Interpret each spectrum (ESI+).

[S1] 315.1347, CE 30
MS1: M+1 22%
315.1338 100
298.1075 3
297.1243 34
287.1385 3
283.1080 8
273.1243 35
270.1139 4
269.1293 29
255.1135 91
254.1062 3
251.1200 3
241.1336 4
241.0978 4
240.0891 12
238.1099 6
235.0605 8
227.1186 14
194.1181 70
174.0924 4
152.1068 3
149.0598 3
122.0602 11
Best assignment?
Ion formula C17H19N2O4+; adduct and structure open. (p = 0.98). tR 76 s.
Peaks: 315.1338 = C17H19N2O4+ (precursor) | 297.1243 = C17H17N2O3+ (loss of H2O) | 283.1080 = C16H15N2O3+ (loss of CH4O) | 273.1243 = C15H17N2O3+ (loss of C2H2O) | 270.1139 = C16H16NO3+ (loss of CH3NO) | 269.1293 = C16H17N2O2+ (loss of CH2O2) | 255.1135 = C15H15N2O2+ (loss of C2H4O2) | 241.1336 = C15H17N2O+ (loss of C2H2O3) | 241.0978 = C14H13N2O2+ (loss of C3H6O2) | 240.0891 = C14H12N2O2+• | 227.1186 = C14H15N2O+ (loss of C3H4O3) | 194.1181 = C11H16NO2+ | 174.0924 = C11H12NO+ | 122.0602 = C7H8NO+

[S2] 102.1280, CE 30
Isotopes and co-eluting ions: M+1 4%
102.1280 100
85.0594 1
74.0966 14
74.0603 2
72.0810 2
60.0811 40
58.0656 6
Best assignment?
Ion formula C6H16N+; adduct and structure open. Likely class: Organonitrogen compounds. (p = 1.00). tR 77 s.
Peaks: 102.1280 = C6H16N+ (precursor) | 74.0966 = C4H12N+ (loss of C2H4) | 60.0811 = C3H10N+ (loss of C3H6) | 58.0656 = C3H8N+ (loss of C3H8)

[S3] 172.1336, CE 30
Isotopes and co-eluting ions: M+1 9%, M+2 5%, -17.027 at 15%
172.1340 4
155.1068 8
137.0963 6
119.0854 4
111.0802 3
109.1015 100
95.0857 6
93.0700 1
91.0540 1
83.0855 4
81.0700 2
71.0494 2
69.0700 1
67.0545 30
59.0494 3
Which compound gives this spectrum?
Ion formula C9H18NO2+; adduct and structure open. (p = 1.00). tR 77 s.
Peaks: 172.1340 = C9H18NO2+ (precursor) | 155.1068 = C9H15O2+ (loss of NH3) | 137.0963 = C9H13O+ (loss of H2O + NH3) | 109.1015 = C8H13+ (loss of CH5NO2) | 95.0857 = C7H11+ (loss of C2H7NO2) | 83.0855 = C6H11+ (loss of C3H7NO2) | 67.0545 = C5H7+

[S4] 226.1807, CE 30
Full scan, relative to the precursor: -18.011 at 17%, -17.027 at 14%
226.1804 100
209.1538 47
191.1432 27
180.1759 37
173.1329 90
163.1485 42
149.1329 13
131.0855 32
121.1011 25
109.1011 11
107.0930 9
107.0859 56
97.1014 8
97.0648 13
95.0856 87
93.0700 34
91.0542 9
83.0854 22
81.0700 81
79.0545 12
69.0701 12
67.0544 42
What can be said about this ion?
Ion formula C13H24NO2+; adduct and structure open. (p = 1.00). tR 78 s.
Peaks: 226.1804 = C13H24NO2+ (precursor) | 209.1538 = C13H21O2+ (loss of NH3) | 191.1432 = C13H19O+ (loss of H2O + NH3) | 180.1759 = C12H22N+ (loss of CH2O2) | 173.1329 = C13H17+ (loss of 2 H2O + NH3) | 163.1485 = C12H19+ (loss of CH5NO2) | 149.1329 = C11H17+ (loss of C2H7NO2) | 131.0855 = C10H11+ (loss of C3H13NO2) | 121.1011 = C9H13+ | 109.1011 = C8H13+ | 107.0859 = C8H11+ | 97.1014 = C7H13+ | 97.0648 = C6H9O+ | 95.0856 = C7H11+ | 93.0700 = C7H9+ | 91.0542 = C7H7+ | 83.0854 = C6H11+ | 81.0700 = C6H9+ | 79.0545 = C6H7+ | 69.0701 = C5H9+ | 67.0544 = C5H7+

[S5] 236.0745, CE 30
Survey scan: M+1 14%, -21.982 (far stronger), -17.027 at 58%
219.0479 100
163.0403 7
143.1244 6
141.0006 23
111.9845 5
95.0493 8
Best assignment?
[M+NH4]+ of C12H10O2S: Diphenylsulfone, O=S(=O)(c1ccccc1)c1ccccc1. Likely class: Benzene and substituted derivatives. (p = 0.95). tR 78 s.
Chance of each structure for C12H10O2S [M+NH4]+: Diphenylsulfone, O=S(=O)(c1ccccc1)c1ccccc1 0.95 | not listed 0.05
Peaks: 219.0479 = C12H11O2S+ (loss of NH3) | 141.0006 = C6H5O2S+ from *S(=O)(=O)c1ccccc1 | 95.0493 = C6H7O+

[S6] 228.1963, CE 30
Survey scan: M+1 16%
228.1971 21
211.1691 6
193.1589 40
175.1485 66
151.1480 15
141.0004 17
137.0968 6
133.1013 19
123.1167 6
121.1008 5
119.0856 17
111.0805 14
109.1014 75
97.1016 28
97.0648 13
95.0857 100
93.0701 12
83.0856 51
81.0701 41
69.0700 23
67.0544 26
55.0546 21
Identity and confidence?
Ion formula C13H26NO2+; adduct and structure open. Likely class: Fatty Acyls. (p = 1.00). tR 78 s.
Peaks: 228.1971 = C13H26NO2+ (precursor) | 211.1691 = C13H23O2+ (loss of NH3) | 193.1589 = C13H21O+ (loss of H2O + NH3) | 175.1485 = C13H19+ (loss of 2 H2O + NH3) | 151.1480 = C11H19+ (loss of C2H7NO2) | 133.1013 = C10H13+ (loss of C3H13NO2) | 123.1167 = C9H15+ | 121.1008 = C9H13+ | 119.0856 = C9H11+ | 111.0805 = C7H11O+ | 109.1014 = C8H13+ | 97.1016 = C7H13+ | 97.0648 = C6H9O+ | 95.0857 = C7H11+ | 93.0701 = C7H9+ | 83.0856 = C6H11+ | 81.0701 = C6H9+ | 69.0700 = C5H9+ | 67.0544 = C5H7+ | 55.0546 = C4H7+

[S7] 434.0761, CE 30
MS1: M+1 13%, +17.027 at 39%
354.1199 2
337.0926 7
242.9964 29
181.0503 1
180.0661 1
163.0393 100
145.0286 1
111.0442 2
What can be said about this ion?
Ion formula C16H20NO11S+; adduct and structure open. Likely class: Cinnamic acids and derivatives. (p = 0.95). tR 79 s.
Peaks: 337.0926 = C16H17O8+ (loss of H3NO3S) | 242.9964 = C9H7O6S+ | 163.0393 = C9H7O3+

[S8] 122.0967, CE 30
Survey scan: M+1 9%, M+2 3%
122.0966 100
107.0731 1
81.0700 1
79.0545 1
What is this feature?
Ion formula C8H12N+; adduct and structure open. (p = 1.00). tR 79 s.
Peaks: 122.0966 = C8H12N+ (precursor) | 107.0731 = C7H9N+• | 81.0700 = C6H9+ (loss of C2H3N) | 79.0545 = C6H7+ (loss of C2H5N)

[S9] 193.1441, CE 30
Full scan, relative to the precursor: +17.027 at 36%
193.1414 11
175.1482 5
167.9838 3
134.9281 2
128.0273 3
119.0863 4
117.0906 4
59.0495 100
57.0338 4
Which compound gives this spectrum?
Ion C9H21O4+, likely [M+H]+ of C9H20O4; structure open. Likely class: Organooxygen compounds. (p = 0.95). tR 79 s.
Chance of each structure for C9H20O4 [M+H]+: 2-[2-(2-hydroxypropoxy)propoxy]propan-1-ol, CC(O)COC(C)COC(C)CO 0.34 | 3-[3-(3-hydroxypropoxy)propoxy]propan-1-ol, OCCCOCCCOCCCO 0.28 | 1-[2-(2-hydroxypropoxy)propoxy]propan-2-ol, CC(O)COCC(C)OCC(C)O 0.05 | not listed 0.33
Peaks: 117.0906 = C6H13O2+ (loss of C3H8O2) | 59.0495 = C3H7O+ | 57.0338 = C3H5O+

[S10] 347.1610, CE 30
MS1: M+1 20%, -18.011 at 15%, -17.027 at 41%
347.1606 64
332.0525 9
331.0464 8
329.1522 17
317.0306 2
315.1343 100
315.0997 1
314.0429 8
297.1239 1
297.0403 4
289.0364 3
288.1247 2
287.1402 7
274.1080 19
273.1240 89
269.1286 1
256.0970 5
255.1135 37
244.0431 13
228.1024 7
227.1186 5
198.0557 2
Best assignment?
Ion formula C18H23N2O5+; adduct and structure open. (p = 0.99). tR 80 s.
Peaks: 347.1606 = C18H23N2O5+ (precursor) | 315.1343 = C17H19N2O4+ (loss of CH4O) | 287.1402 = C16H19N2O3+ (loss of C2H4O2) | 274.1080 = C15H16NO4+ (loss of C3H7NO) | 273.1240 = C15H17N2O3+ (loss of C3H6O2) | 256.0970 = C15H14NO3+ (loss of C3H9NO2) | 255.1135 = C15H15N2O2+ (loss of C3H8O3) | 228.1024 = C14H14NO2+ | 227.1186 = C14H15N2O+

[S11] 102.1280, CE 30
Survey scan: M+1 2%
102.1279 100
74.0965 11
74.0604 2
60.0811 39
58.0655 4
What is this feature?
Ion formula C6H16N+; adduct and structure open. Likely class: Organonitrogen compounds. (p = 1.00). tR 80 s.
Peaks: 102.1279 = C6H16N+ (precursor) | 74.0965 = C4H12N+ (loss of C2H4) | 60.0811 = C3H10N+ (loss of C3H6) | 58.0655 = C3H8N+ (loss of C3H8)

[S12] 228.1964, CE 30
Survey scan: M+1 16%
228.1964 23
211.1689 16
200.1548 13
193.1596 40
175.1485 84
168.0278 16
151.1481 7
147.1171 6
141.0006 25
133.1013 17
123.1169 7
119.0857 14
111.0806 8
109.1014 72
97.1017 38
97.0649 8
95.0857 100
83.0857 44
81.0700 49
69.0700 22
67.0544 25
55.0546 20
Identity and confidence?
Ion formula C13H26NO2+; adduct and structure open. Likely class: Fatty Acyls. (p = 1.00). tR 82 s.
Peaks: 228.1964 = C13H26NO2+ (precursor) | 211.1689 = C13H23O2+ (loss of NH3) | 193.1596 = C13H21O+ (loss of H2O + NH3) | 175.1485 = C13H19+ (loss of 2 H2O + NH3) | 151.1481 = C11H19+ (loss of C2H7NO2) | 147.1171 = C11H15+ (loss of C2H11NO2) | 133.1013 = C10H13+ (loss of C3H13NO2) | 123.1169 = C9H15+ | 119.0857 = C9H11+ | 111.0806 = C7H11O+ | 109.1014 = C8H13+ | 97.1017 = C7H13+ | 97.0649 = C6H9O+ | 95.0857 = C7H11+ | 83.0857 = C6H11+ | 81.0700 = C6H9+ | 69.0700 = C5H9+ | 67.0544 = C5H7+ | 55.0546 = C4H7+

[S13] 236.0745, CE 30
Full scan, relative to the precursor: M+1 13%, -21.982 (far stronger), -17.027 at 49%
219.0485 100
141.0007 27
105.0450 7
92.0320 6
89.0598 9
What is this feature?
Diphenylsulfone, O=S(=O)(c1ccccc1)c1ccccc1 or a close isomer (C12H10O2S, [M+NH4]+). Likely class: Benzene and substituted derivatives. (p = 0.95). tR 82 s.
Chance of each structure for C12H10O2S [M+NH4]+: Diphenylsulfone, O=S(=O)(c1ccccc1)c1ccccc1 0.48 | not listed 0.52
Peaks: 219.0485 = C12H11O2S+ (loss of NH3) | 141.0007 = C6H5O2S+ (loss of C6H9N)

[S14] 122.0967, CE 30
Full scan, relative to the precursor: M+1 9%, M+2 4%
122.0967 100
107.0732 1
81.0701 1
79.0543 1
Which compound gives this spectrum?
Ion formula C8H12N+; adduct and structure open. (p = 1.00). tR 82 s.
Peaks: 122.0967 = C8H12N+ (precursor) | 107.0732 = C7H9N+• | 81.0701 = C6H9+ (loss of C2H3N) | 79.0543 = C6H7+ (loss of C2H5N)

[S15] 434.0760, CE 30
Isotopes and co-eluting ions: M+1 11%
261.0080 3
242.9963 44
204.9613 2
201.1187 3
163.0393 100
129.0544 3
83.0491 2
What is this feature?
Ion C16H20NO11S+, likely [M+NH4]+ of C16H16O11S; structure open. Likely class: Cinnamic acids and derivatives. (p = 0.95). tR 82 s.
Peaks: 242.9963 = C9H7O6S+ | 163.0393 = C9H7O3+

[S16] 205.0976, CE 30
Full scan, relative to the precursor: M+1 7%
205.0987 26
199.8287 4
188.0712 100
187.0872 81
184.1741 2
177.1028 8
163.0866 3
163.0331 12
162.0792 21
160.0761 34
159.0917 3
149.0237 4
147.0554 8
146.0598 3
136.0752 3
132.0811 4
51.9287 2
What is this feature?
Ion formula C11H13N2O2+; adduct and structure open. (p = 1.00). tR 82 s.
Peaks: 205.0987 = C11H13N2O2+ (precursor) | 188.0712 = C11H10NO2+ (loss of NH3) | 187.0872 = C11H11N2O+ (loss of H2O) | 177.1028 = C10H13N2O+ (loss of CO) | 162.0792 = C9H10N2O+• | 160.0761 = C10H10NO+ (loss of CH3NO) | 147.0554 = C8H7N2O+ (loss of C3H6O)

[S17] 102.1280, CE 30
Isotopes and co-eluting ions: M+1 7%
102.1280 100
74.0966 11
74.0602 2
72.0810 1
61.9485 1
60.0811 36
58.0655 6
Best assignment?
Ion formula C6H16N+; adduct and structure open. Likely class: Organonitrogen compounds. (p = 1.00). tR 84 s.
Peaks: 102.1280 = C6H16N+ (precursor) | 74.0966 = C4H12N+ (loss of C2H4) | 60.0811 = C3H10N+ (loss of C3H6) | 58.0655 = C3H8N+ (loss of C3H8)

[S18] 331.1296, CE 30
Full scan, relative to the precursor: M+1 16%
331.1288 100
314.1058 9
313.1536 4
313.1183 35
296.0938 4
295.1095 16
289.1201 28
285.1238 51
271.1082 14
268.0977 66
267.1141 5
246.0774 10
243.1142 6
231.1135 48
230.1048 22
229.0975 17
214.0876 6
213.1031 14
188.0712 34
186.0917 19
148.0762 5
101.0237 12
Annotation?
Ion formula C17H19N2O5+; adduct and structure open. (p = 0.99). tR 85 s.
Peaks: 331.1288 = C17H19N2O5+ (precursor) | 313.1183 = C17H17N2O4+ (loss of H2O) | 285.1238 = C16H17N2O3+ (loss of CH2O2) | 271.1082 = C15H15N2O3+ (loss of C2H4O2) | 268.0977 = C16H14NO3+ (loss of CH5NO2) | 267.1141 = C16H15N2O2+ (loss of CH2O2 + H2O) | 246.0774 = C13H12NO4+ (loss of C4H7NO) | 243.1142 = C14H15N2O2+ (loss of C3H4O3) | 231.1135 = C13H15N2O2+ | 230.1048 = C13H14N2O2+• | 229.0975 = C13H13N2O2+ | 214.0876 = C13H12NO2+ | 213.1031 = C13H13N2O+ | 188.0712 = C11H10NO2+ | 186.0917 = C12H12NO+ | 148.0762 = C9H10NO+ | 101.0237 = C4H5O3+

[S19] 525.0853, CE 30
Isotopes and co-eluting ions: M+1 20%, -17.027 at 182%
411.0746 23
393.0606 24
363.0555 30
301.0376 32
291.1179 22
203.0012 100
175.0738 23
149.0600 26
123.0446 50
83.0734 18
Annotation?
No annotation. tR 85 s.

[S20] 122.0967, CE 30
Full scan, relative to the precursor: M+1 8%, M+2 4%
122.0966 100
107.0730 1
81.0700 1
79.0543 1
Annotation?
Ion formula C8H12N+; adduct and structure open. (p = 1.00). tR 85 s.
Peaks: 122.0966 = C8H12N+ (precursor) | 107.0730 = C7H9N+• | 81.0700 = C6H9+ (loss of C2H3N) | 79.0543 = C6H7+ (loss of C2H5N)

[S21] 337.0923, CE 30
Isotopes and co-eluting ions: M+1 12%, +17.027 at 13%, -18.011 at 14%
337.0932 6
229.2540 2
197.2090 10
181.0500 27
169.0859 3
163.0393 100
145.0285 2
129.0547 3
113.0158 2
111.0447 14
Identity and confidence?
Ion formula C16H17O8+; adduct and structure open. (p = 1.00). tR 86 s.
Peaks: 337.0932 = C16H17O8+ (precursor) | 181.0500 = C9H9O4+ | 163.0393 = C9H7O3+ | 111.0447 = C6H7O2+

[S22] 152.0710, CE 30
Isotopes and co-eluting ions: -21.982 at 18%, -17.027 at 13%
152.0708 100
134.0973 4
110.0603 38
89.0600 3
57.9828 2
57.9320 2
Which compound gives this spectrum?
Ion formula C8H10NO2+; adduct and structure open. May be an in-source fragment. (p = 1.00). tR 86 s.
Peaks: 152.0708 = C8H10NO2+ (precursor) | 110.0603 = C6H8NO+ (loss of C2H2O)

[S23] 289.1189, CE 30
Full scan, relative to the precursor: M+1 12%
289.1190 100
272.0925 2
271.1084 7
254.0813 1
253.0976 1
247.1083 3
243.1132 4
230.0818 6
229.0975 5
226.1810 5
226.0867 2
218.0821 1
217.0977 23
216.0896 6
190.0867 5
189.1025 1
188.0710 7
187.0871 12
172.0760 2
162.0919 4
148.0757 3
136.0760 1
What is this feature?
Ion formula C15H17N2O4+; adduct and structure open. (p = 1.00). tR 87 s.
Peaks: 289.1190 = C15H17N2O4+ (precursor) | 272.0925 = C15H14NO4+ (loss of NH3) | 271.1084 = C15H15N2O3+ (loss of H2O) | 254.0813 = C15H12NO3+ (loss of H2O + NH3) | 253.0976 = C15H13N2O2+ (loss of 2 H2O) | 247.1083 = C13H15N2O3+ (loss of C2H2O) | 243.1132 = C14H15N2O2+ (loss of CH2O2) | 230.0818 = C13H12NO3+ (loss of C2H5NO) | 229.0975 = C13H13N2O2+ (loss of C2H4O2) | 226.0867 = C14H12NO2+ (loss of CH5NO2) | 217.0977 = C12H13N2O2+ (loss of C3H4O2) | 216.0896 = C12H12N2O2+• | 190.0867 = C11H12NO2+ (loss of C4H5NO2) | 189.1025 = C11H13N2O+ | 188.0710 = C11H10NO2+ | 187.0871 = C11H11N2O+ | 172.0760 = C11H10NO+ | 162.0919 = C10H12NO+ | 148.0757 = C9H10NO+

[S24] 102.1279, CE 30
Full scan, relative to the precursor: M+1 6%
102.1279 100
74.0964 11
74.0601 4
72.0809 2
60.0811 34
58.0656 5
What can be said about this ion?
Ion formula C6H16N+; adduct and structure open. Likely class: Organonitrogen compounds. (p = 1.00). tR 87 s.
Peaks: 102.1279 = C6H16N+ (precursor) | 74.0964 = C4H12N+ (loss of C2H4) | 72.0809 = C4H10N+ (loss of C2H6) | 60.0811 = C3H10N+ (loss of C3H6) | 58.0656 = C3H8N+ (loss of C3H8)

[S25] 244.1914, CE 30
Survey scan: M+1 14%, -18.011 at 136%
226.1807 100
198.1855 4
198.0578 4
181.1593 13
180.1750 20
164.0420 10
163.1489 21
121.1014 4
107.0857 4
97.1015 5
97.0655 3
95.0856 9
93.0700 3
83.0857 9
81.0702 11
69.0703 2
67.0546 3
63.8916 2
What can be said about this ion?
Ion C13H26NO3+, likely [M+H]+ of C13H25NO3; structure open. Likely class: Fatty Acyls. (p = 0.96). tR 87 s.
Chance of each structure for C13H25NO3 [M+H]+: 13-amino-13-oxotridecanoic acid, NC(=O)CCCCCCCCCCCC(=O)O (in silico) 0.21 | not listed 0.79
Peaks: 226.1807 = C13H24NO2+ (loss of H2O) | 181.1593 = C12H21O+ (loss of CH5NO2) | 180.1750 = C12H22N+ (loss of CH2O2 + H2O) | 163.1489 = C12H19+ (loss of CH7NO3) | 121.1014 = C9H13+ | 107.0857 = C8H11+ | 97.1015 = C7H13+ | 95.0856 = C7H11+ | 83.0857 = C6H11+ | 81.0702 = C6H9+

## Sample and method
Source: Homo sapiens
Instrument: Thermo Q Exactive Plus Orbitrap
This injection: material: jejunum lumen supernatant; method: HILIC, positive mode; time: time point 12; factor: Time point 12
Dataset: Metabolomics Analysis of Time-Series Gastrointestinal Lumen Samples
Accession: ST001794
